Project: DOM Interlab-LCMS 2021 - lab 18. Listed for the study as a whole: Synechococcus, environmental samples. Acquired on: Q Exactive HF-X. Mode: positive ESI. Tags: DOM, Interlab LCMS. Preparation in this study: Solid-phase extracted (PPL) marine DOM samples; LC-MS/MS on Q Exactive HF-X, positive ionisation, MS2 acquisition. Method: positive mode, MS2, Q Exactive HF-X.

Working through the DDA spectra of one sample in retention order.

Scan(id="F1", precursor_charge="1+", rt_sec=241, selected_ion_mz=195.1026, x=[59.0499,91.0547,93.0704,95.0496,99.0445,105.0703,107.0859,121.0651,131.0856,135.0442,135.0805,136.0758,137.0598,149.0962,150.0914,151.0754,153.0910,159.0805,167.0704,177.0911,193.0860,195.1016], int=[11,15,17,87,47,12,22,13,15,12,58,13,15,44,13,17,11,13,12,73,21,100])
Composition C11H15O3+; not identified further.
Assigned peaks: 195.1016 precursor; 177.0911 C11H13O2+ loss of H2O; 167.0704 C9H11O3+ loss of C2H4; 159.0805 C11H11O+ loss of 2 H2O; 153.0910 C9H13O2+ loss of C2H2O; 151.0754 C9H11O2+ loss of C2H4O; 149.0962 C10H13O+ loss of CH2O2; 137.0598 C8H9O2+ loss of C3H6O; 135.0805 C9H11O+ loss of C2H4O2; 135.0442 C8H7O2+ loss of C3H8O; 131.0856 C10H11+ loss of CH2O2 + H2O; 121.0651 C8H9O+ loss of C3H6O2; 107.0859 C8H11+ loss of C3H4O3; 105.0703 C8H9+ loss of C3H6O3; 99.0445 C5H7O2+ loss of C6H8O; 95.0496 C6H7O+ loss of C5H8O2; 93.0704 C7H9+ loss of C4H6O3; 91.0547 C7H7+ loss of C4H8O3; 59.0499 C3H7O+ loss of C8H8O2

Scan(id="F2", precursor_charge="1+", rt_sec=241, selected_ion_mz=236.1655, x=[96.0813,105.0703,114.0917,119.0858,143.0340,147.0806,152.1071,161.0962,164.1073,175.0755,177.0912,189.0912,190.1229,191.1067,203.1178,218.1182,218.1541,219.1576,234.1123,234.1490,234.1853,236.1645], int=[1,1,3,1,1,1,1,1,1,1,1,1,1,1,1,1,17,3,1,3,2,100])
Likely formula C14H21NO2 ([M+H]+, ion C14H22NO2+).
Assigned peaks: 236.1645 precursor; 218.1541 C14H20NO+ loss of H2O; 191.1067 C12H15O2+ loss of C2H7N; 190.1229 C12H16NO+ loss of C2H6O; 177.0912 C11H13O2+ loss of C3H9N; 164.1073 C10H14NO+ loss of C4H8O; 161.0962 C11H13O+ loss of C3H9NO; 152.1071 C9H14NO+ loss of C5H8O; 147.0806 C10H11O+ loss of C4H11NO; 119.0858 C9H11+ loss of C5H11NO2; 114.0917 C6H12NO+ loss of C8H10O; 105.0703 C8H9+ loss of C6H13NO2; 96.0813 C6H10N+ loss of C8H12O2

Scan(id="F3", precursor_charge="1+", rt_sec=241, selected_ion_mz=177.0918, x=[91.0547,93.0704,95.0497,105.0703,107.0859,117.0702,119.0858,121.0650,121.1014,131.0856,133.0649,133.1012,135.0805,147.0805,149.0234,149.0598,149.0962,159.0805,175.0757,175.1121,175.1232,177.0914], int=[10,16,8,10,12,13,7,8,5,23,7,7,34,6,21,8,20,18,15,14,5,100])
Composition C11H13O2+; not identified further. May be an in-source fragment. Possibly an in-source product of F1.
Assigned peaks: 177.0914 precursor; 159.0805 C11H11O+ loss of H2O; 149.0962 C10H13O+ loss of CO; 149.0598 C9H9O2+ loss of C2H4; 147.0805 C10H11O+ loss of CH2O; 135.0805 C9H11O+ loss of C2H2O; 133.1012 C10H13+ loss of CO2; 133.0649 C9H9O+ loss of C2H4O; 131.0856 C10H11+ loss of CH2O2; 121.1014 C9H13+ loss of C2O2; 121.0650 C8H9O+ loss of C3H4O; 119.0858 C9H11+ loss of C2H2O2; 117.0702 C9H9+ loss of C2H4O2; 107.0859 C8H11+ loss of C3H2O2; 105.0703 C8H9+ loss of C3H4O2; 95.0497 C6H7O+ loss of C5H6O; 93.0704 C7H9+ loss of C4H4O2; 91.0547 C7H7+ loss of C4H6O2

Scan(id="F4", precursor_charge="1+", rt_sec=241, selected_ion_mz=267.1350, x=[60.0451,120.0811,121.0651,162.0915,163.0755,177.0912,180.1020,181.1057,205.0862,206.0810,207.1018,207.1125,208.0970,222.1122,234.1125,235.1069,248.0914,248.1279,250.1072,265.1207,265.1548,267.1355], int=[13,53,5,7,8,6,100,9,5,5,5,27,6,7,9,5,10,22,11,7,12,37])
Likely formula C13H18N2O4 ([M+H]+, ion C13H19N2O4+). Class: Carboxylic acids and derivatives.
Structure candidates for C13H18N2O4 [M+H]+, most likely first: COC(=O)C(Cc1ccccc1)NC(=O)C(N)CO (in silico) 19%; not listed 81%
Assigned peaks: 267.1355 precursor; 250.1072 C13H16NO4+ loss of NH3; 222.1122 C12H16NO3+ loss of CH3NO; 208.0970 C11H14NO3+ loss of C2H5NO; 207.1125 C11H15N2O2+ loss of C2H4O2; 207.1018 C12H15O3+ loss of CH4N2O; 206.0810 C11H12NO3+ loss of C2H7NO; 205.0862 C12H13O3+ loss of CH6N2O; 180.1020 C10H14NO2+ loss of C3H5NO2; 177.0912 C11H13O2+ loss of C2H6N2O2; 163.0755 C10H11O2+ loss of C3H8N2O2; 162.0915 C10H12NO+ loss of C3H7NO3; 121.0651 C8H9O+ loss of C5H10N2O3; 120.0811 C8H10N+ loss of C5H9NO4; 60.0451 C2H6NO+

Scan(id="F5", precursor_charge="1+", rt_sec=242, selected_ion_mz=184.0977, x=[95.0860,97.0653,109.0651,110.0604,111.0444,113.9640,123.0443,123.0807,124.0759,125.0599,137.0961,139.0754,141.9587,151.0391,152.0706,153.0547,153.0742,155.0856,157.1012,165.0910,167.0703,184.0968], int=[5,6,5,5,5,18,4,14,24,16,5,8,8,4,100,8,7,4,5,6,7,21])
Composition C9H14NO3+; not identified further.
Assigned peaks: 184.0968 precursor; 167.0703 C9H11O3+ loss of NH3; 153.0547 C8H9O3+ loss of CH5N; 152.0706 C8H10NO2+ loss of CH4O; 139.0754 C8H11O2+ loss of CH3NO; 125.0599 C7H9O2+ loss of C2H5NO; 124.0759 C7H10NO+ loss of C2H4O2; 123.0807 C8H11O+ loss of CH3NO2; 123.0443 C7H7O2+ loss of C2H7NO; 111.0444 C6H7O2+ loss of C3H7NO; 110.0604 C6H8NO+ loss of C3H6O2; 109.0651 C7H9O+ loss of C2H5NO2; 97.0653 C6H9O+ loss of C3H5NO2; 95.0860 C7H11+ loss of C2H3NO3

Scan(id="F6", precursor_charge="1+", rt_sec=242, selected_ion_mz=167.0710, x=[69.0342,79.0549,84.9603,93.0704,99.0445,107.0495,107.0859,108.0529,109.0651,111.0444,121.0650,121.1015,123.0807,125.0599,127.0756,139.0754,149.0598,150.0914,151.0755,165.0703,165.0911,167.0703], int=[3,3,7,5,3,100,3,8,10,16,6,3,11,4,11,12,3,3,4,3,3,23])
Composition C9H11O3+; not identified further.
Assigned peaks: 167.0703 precursor; 139.0754 C8H11O2+ loss of CO; 125.0599 C7H9O2+ loss of C2H2O; 123.0807 C8H11O+ loss of CO2; 121.0650 C8H9O+ loss of CH2O2; 111.0444 C6H7O2+ loss of C3H4O; 109.0651 C7H9O+ loss of C2H2O2; 107.0495 C7H7O+ loss of C2H4O2; 93.0704 C7H9+ loss of C2H2O3

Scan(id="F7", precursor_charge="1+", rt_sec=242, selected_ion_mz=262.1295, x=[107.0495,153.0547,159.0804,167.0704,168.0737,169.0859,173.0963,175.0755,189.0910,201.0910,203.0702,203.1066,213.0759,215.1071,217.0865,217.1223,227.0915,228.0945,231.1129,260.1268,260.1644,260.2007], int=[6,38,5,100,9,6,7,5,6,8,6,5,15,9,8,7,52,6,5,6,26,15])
Likely formula C11H16O6 ([M+NH4]+, ion C11H20NO6+).
Assigned peaks: 227.0915 C11H15O5+ loss of H2O + NH3; 213.0759 C10H13O5+ loss of CH7NO; 169.0859 C9H13O3+ loss of C2H7NO3; 167.0704 C9H11O3+ loss of C2H9NO3; 153.0547 C8H9O3+ loss of C3H11NO3; 107.0495 C7H7O+ loss of C4H13NO5

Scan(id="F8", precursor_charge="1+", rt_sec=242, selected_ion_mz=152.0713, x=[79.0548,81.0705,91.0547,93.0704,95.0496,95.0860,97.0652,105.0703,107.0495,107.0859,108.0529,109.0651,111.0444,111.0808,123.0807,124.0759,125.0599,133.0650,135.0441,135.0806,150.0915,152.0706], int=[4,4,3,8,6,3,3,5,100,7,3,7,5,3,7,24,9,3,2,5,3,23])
Likely formula C8H9NO2 ([M+H]+, ion C8H10NO2+).
Structure candidates for C8H9NO2 [M+H]+, most likely first: 4-Hydroxyphenylacetamide, NC(=O)Cc1ccc(O)cc1 3%; 4,5,6,7-tetrahydroisoindole-1,3-dione, O=C1NC(=O)C2=C1CCCC2 3%; 2-(2-hydroxyphenyl)acetamide, NC(=O)Cc1ccccc1O 3%; 2-Phenoxyacetamide, NC(=O)COc1ccccc1 3%; not listed 88%
Assigned peaks: 152.0706 precursor; 125.0599 C7H9O2+ loss of HCN; 124.0759 C7H10NO+ loss of CO; 111.0444 C6H7O2+ loss of C2H3N; 109.0651 C7H9O+ loss of HNCO; 107.0495 C7H7O+ loss of CH3NO; 95.0496 C6H7O+ loss of C2H3NO; 93.0704 C7H9+ loss of CHNO2

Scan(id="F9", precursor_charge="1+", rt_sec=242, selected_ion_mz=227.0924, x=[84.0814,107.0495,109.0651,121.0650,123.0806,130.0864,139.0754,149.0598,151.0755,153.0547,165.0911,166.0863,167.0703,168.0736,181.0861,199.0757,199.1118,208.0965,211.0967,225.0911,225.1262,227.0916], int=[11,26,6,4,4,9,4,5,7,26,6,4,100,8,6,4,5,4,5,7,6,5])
Level 4: C11H15O5+. May be an in-source fragment of F7.
Assigned peaks: 227.0916 precursor; 181.0861 C10H13O3+ loss of CH2O2; 167.0703 C9H11O3+ loss of C2H4O2; 165.0911 C10H13O2+ loss of CH2O3; 153.0547 C8H9O3+ loss of C3H6O2; 151.0755 C9H11O2+ loss of C2H4O3; 149.0598 C9H9O2+ loss of C2H6O3; 139.0754 C8H11O2+ loss of C3H4O3; 109.0651 C7H9O+ loss of C4H6O4; 107.0495 C7H7O+ loss of C4H8O4

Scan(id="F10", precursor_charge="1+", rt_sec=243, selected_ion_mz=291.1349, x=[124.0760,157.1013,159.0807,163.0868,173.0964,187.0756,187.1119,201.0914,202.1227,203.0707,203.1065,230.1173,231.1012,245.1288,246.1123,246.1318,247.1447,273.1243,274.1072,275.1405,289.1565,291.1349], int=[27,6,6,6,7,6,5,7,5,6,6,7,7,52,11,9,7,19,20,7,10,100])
Composition C15H19N2O4+; not identified further.
Assigned peaks: 291.1349 precursor; 274.1072 C15H16NO4+ loss of NH3; 273.1243 C15H17N2O3+ loss of H2O; 247.1447 C14H19N2O2+ loss of CO2; 246.1123 C14H16NO3+ loss of CH3NO; 245.1288 C14H17N2O2+ loss of CH2O2; 231.1012 C14H15O3+ loss of CH4N2O; 230.1173 C14H16NO2+ loss of CH3NO2; 203.1065 C13H15O2+ loss of C2H4N2O2; 203.0707 C12H11O3+ loss of C3H8N2O; 202.1227 C13H16NO+ loss of C2H3NO3; 201.0914 C13H13O2+ loss of C2H6N2O2; 187.1119 C13H15O+ loss of C2H4N2O3; 187.0756 C12H11O2+ loss of C3H8N2O2; 173.0964 C12H13O+ loss of C3H6N2O3; 163.0868 C9H11N2O+ loss of C6H8O3; 159.0807 C11H11O+ loss of C4H8N2O3; 157.1013 C12H13+ loss of C3H6N2O4; 124.0760 C7H10NO+ loss of C8H9NO3

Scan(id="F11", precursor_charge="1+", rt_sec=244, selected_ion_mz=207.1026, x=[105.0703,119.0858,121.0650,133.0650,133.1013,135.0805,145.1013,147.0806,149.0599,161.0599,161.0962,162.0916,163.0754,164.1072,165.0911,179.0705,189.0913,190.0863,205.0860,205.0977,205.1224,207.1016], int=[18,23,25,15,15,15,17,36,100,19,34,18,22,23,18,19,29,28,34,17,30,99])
Composition C12H15O3+; not identified further.
Assigned peaks: 207.1016 precursor; 189.0913 C12H13O2+ loss of H2O; 179.0705 C10H11O3+ loss of C2H4; 165.0911 C10H13O2+ loss of C2H2O; 163.0754 C10H11O2+ loss of C2H4O; 161.0962 C11H13O+ loss of CH2O2; 161.0599 C10H9O2+ loss of C2H6O; 149.0599 C9H9O2+ loss of C3H6O; 147.0806 C10H11O+ loss of C2H4O2; 145.1013 C11H13+ loss of CH2O3; 135.0805 C9H11O+ loss of C3H4O2; 133.1013 C10H13+ loss of C2H2O3; 133.0650 C9H9O+ loss of C3H6O2; 121.0650 C8H9O+ loss of C4H6O2; 119.0858 C9H11+ loss of C3H4O3; 105.0703 C8H9+ loss of C4H6O3

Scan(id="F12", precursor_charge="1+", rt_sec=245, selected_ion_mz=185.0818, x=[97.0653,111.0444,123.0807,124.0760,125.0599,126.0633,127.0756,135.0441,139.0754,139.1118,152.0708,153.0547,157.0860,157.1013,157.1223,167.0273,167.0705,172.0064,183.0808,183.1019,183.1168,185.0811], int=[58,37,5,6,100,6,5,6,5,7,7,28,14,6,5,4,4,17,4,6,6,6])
Composition C9H13O4+; not identified further.
Assigned peaks: 185.0811 precursor; 167.0705 C9H11O3+ loss of H2O; 157.0860 C8H13O3+ loss of CO; 153.0547 C8H9O3+ loss of CH4O; 139.0754 C8H11O2+ loss of CH2O2; 135.0441 C8H7O2+ loss of CH6O2; 127.0756 C7H11O2+ loss of C2H2O2; 125.0599 C7H9O2+ loss of C2H4O2; 123.0807 C8H11O+ loss of CH2O3; 111.0444 C6H7O2+ loss of C3H6O2; 97.0653 C6H9O+ loss of C3H4O3
